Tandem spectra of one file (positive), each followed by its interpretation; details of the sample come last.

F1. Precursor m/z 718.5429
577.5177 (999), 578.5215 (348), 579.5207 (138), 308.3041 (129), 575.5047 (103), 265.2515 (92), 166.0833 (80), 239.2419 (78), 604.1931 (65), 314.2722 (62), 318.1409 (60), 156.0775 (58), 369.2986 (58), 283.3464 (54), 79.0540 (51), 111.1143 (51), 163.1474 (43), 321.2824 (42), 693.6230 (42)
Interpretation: Likely formula C39H76NO8P ([M+H]+, ion C39H77NO8P+). Class: Glycerophospholipids. RT = 387 s.
Annotated peaks: 79.0540 C6H7+; 156.0775 C4H15NO3P+; 163.1474 C12H19+; 265.2515 C18H33O+; 321.2824 C21H37O2+; 369.2986 C22H41O4+; 575.5047 C37H67O4+ (C2H10NO4P lost); 577.5177 C37H69O4+ (C2H8NO4P lost)

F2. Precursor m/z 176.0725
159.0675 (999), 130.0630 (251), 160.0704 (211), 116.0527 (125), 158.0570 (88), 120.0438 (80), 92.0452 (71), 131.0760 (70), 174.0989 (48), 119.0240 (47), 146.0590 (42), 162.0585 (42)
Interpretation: Likely formula C10H9NO2 ([M+H]+, ion C10H10NO2+). RT = 134 s.
Annotated peaks: 120.0438 C7H6NO+ (C3H4O lost); 146.0590 C9H8NO+ (CH2O lost)
Chance of each structure for C10H9NO2 [M+H]+: 1-hydroxy-2-methylquinolin-4-one, Cc1cc(=O)c2ccccc2n1O (0.16); 6-Methoxyquinoline N-oxide, COc1ccc2c(ccc[n+]2[O-])c1 (0.06); 4-methoxy-1-oxidoquinolin-1-ium, COc1cc[n+]([O-])c2ccccc12 (0.03); not listed (0.75)

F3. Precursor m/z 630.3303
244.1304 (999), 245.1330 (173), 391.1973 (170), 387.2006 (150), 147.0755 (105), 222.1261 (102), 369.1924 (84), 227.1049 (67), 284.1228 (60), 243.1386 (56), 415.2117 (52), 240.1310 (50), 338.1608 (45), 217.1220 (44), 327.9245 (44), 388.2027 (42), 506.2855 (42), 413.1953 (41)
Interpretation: Likely formula C30H43N7O8 ([M+H]+, ion C30H44N7O8+). Class: Polypeptides. RT = 132 s.
Annotated peaks: 147.0755 C5H11N2O3+; 240.1310 C6H18N5O5+
Chance of each structure for C30H43N7O8 [M+H]+: NCCCCC(NC(=O)C1CCC(=O)N1)C(=O)NC(Cc1ccccc1)C(=O)N1CCCC1C(=O)NC(CCC(N)=O)C(=O)O (in silico) (0.23); not listed (0.77)

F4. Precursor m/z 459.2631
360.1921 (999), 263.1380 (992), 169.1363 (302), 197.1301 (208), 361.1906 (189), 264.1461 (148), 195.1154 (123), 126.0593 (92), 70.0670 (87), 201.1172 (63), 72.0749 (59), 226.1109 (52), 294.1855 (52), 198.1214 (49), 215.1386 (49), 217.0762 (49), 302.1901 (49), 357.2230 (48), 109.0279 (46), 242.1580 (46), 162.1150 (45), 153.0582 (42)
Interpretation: Likely formula C24H34N4O5 ([M+H]+, ion C24H35N4O5+). Class: Polypeptides. RT = 147 s.
Annotated peaks: 70.0670 C4H8N+; 109.0279 C6H5O2+; 195.1154 C15H15+; 197.1301 C10H17N2O2+; 198.1214 C9H16N3O2+; 215.1386 C10H19N2O3+; 217.0762 C15H9N2+; 294.1855 C20H24NO+ (C4H11N3O4 lost); 302.1901 C22H24N+ (C2H11N3O5 lost); 360.1921 C19H26N3O4+ (C5H9NO lost)
Chance of each structure for C24H34N4O5 [M+H]+: CC(C)C(N)C(=O)N1CCCC1C(=O)N1CCCC1C(=O)NC(Cc1ccccc1)C(=O)O (in silico) (0.23); not listed (0.77)

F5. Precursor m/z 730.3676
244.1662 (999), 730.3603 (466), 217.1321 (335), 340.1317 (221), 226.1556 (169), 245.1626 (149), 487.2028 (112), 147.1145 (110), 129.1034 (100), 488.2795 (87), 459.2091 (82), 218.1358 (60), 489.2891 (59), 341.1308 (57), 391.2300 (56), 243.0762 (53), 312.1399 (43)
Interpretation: Likely formula C35H51N7O8S ([M+H]+, ion C35H52N7O8S+). Class: Polypeptides. RT = 157 s.
Annotated peaks: 129.1034 C6H13N2O+; 147.1145 C6H15N2O2+; 226.1556 C11H20N3O2+; 244.1662 C11H22N3O3+; 730.3603 C35H52N7O8S+ precursor
Chance of each structure for C35H51N7O8S [M+H]+: CSCCC(NC(=O)C1CCC(=O)N1)C(=O)N1CCCC1C(=O)NC(Cc1ccccc1)C(=O)N1CCCC1C(=O)NC(CCCCN)C(=O)O (in silico) (0.22); not listed (0.78)

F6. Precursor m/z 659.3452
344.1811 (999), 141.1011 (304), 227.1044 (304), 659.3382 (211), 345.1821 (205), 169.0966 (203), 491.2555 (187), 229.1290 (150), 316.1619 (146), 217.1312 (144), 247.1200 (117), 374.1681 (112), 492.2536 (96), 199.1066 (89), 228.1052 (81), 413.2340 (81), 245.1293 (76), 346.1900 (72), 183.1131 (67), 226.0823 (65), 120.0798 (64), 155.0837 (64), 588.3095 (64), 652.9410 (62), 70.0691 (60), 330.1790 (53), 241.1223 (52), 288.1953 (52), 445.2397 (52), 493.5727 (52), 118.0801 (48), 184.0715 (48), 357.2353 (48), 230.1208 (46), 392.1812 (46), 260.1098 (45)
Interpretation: Likely formula C32H46N6O9 ([M+H]+, ion C32H47N6O9+). Class: Carboxylic acids and derivatives. RT = 157 s.
Annotated peaks: 120.0798 C8H10N+; 141.1011 C7H13N2O+; 155.0837 C12H11+; 169.0966 C8H13N2O2+; 183.1131 C9H15N2O2+; 184.0715 C7H10N3O3+; 199.1066 C9H15N2O3+; 226.0823 C9H12N3O4+; 229.1290 C9H17N4O3+; 245.1293 C14H17N2O2+; 288.1953 C18H26NO2+; 659.3382 C32H47N6O9+ precursor
Chance of each structure for C32H46N6O9 [M+H]+: CC(N)C(=O)N1CCCC1C(=O)NC(Cc1ccccc1)C(=O)N1CCCC1C(=O)NC(CCC(=O)O)C(=O)NC(C(=O)O)C(C)C (in silico) (0.22); not listed (0.78)

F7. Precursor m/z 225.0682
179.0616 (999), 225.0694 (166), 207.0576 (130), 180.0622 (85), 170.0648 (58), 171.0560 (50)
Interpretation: C13H8N2O2, seen as [M+H]+; assigned to phenazine-1-carboxylic acid, O=C(O)c1cccc2nc3ccccc3nc12. Class: Diazanaphthalenes. RT = 204 s.
Annotated peaks: 171.0560 C10H7N2O+ (C3H2O lost); 179.0616 C12H7N2+ (CH2O2 lost); 207.0576 C13H7N2O+ (H2O lost)
Chance of each structure for C13H8N2O2 [M+H]+: phenazine-1-carboxylic acid, O=C(O)c1cccc2nc3ccccc3nc12 (0.93); not listed (0.07)

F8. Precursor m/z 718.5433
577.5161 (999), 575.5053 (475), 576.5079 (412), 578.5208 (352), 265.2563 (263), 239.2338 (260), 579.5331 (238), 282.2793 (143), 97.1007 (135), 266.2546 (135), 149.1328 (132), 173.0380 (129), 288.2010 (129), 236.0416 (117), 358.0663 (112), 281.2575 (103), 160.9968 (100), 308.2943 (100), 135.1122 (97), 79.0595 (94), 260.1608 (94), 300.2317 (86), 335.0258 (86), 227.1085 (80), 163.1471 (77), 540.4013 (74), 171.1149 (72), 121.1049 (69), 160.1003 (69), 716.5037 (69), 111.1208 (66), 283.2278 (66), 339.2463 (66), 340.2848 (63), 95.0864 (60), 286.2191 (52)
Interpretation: The ion is C39H77NO8P+. Class: Glycerophospholipids. RT = 435 s.
Annotated peaks: 95.0864 C7H11+; 97.1007 C7H13+; 149.1328 C11H17+; 163.1471 C12H19+; 171.1149 C13H15+; 227.1085 C15H15O2+; 282.2793 C18H36NO+; 283.2278 C17H31O3+; 286.2191 C19H28NO+; 300.2317 C20H30NO+; 308.2943 C20H38NO+; 340.2848 C20H38NO3+; 540.4013 C27H59NO7P+ (C12H18O lost); 575.5053 C37H67O4+ (C2H10NO4P lost); 576.5079 C33H71NO4P+ (C6H6O4 lost); 577.5161 C37H69O4+ (C2H8NO4P lost)

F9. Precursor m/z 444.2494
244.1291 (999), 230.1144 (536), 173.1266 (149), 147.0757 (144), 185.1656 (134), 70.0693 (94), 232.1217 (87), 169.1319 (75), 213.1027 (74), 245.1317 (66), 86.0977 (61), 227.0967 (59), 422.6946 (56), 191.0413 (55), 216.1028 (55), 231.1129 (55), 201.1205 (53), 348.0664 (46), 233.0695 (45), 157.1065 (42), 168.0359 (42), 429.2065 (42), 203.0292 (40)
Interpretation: Likely formula C19H33N5O7 ([M+H]+, ion C19H34N5O7+). RT = 109 s.
Annotated peaks: 86.0977 C5H12N+; 147.0757 C5H11N2O3+; 157.1065 C6H13N4O+; 185.1656 C10H21N2O+; 191.0413 C4H7N4O5+; 203.0292 C6H7N2O6+; 213.1027 C13H13N2O+; 216.1028 C13H14NO2+; 227.0967 C5H15N4O6+; 230.1144 C9H16N3O4+; 231.1129 C13H15N2O2+; 244.1291 C10H18N3O4+
Chance of each structure for C19H33N5O7 [M+H]+: CC(C)C(NC(=O)C(N)C(C)O)C(=O)N1CCCC1C(=O)NC(CCC(N)=O)C(=O)O (in silico) (0.08); CCC(C)C(NC(=O)C(N)CO)C(=O)N1CCCC1C(=O)NC(CCC(N)=O)C(=O)O (in silico) (0.05); not listed (0.87)

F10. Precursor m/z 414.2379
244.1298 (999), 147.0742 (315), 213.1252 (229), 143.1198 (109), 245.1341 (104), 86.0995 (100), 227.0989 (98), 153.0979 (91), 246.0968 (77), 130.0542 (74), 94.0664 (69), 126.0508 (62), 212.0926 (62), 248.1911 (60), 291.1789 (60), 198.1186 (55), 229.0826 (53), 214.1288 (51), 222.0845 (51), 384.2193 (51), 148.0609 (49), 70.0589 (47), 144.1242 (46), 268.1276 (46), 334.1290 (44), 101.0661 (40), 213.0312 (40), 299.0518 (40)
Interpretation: Likely formula C18H31N5O6 ([M+H]+, ion C18H32N5O6+). Class: Polypeptides. RT = 111 s.
Annotated peaks: 94.0664 C6H8N+; 222.0845 C5H12N5O5+ (C13H20O lost); 227.0989 C5H15N4O6+ (C13H17N lost); 229.0826 C9H13N2O5+ (C9H19N3O lost); 244.1298 C10H18N3O4+ (C8H14N2O2 lost); 246.0968 C10H16NO6+ (C8H16N4 lost)
Chance of each structure for C18H31N5O6 [M+H]+: CCC(C)C(NC(=O)CN)C(=O)N1CCCC1C(=O)NC(CCC(N)=O)C(=O)O (in silico) (0.12); CC(C)CC(NC(=O)CN)C(=O)N1CCCC1C(=O)NC(CCC(N)=O)C(=O)O (in silico) (0.08); not listed (0.80)

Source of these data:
Organism: Pseudomonas aeruginosa
MS platform: microTOF LC
Extract: ethyl acetate/methanol
Strain: PA14
Genotype: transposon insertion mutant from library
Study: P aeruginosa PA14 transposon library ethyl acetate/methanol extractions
Keywords: proteomics
Accession: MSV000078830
